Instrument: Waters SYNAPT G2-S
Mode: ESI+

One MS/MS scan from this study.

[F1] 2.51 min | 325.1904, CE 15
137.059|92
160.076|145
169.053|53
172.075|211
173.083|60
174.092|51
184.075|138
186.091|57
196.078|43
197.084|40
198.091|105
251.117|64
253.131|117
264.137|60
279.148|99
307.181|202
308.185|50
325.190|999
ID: Level 3: C20H24N2O2 | [M+H]+ | Quinidine or isomer | c1(OC)ccc2nccc(C(O)C3CC4CCN3CC4C=C)c2c1. (Alkaloids and derivatives > Cinchona alkaloids).
Assigned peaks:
  160.076 = C10H10NO+
  172.075 = C11H10NO+
  174.092 = C11H12NO+
  184.075 = C12H10NO+
  186.091 = C12H12NO+
  198.091 = C13H12NO+
  251.117 = C16H15N2O+ loss of C4H10O
  264.137 = C18H18NO+ loss of C2H7NO
  279.148 = C18H19N2O+ loss of C2H6O
  307.181 = C20H23N2O+ loss of H2O
  325.190 = precursor
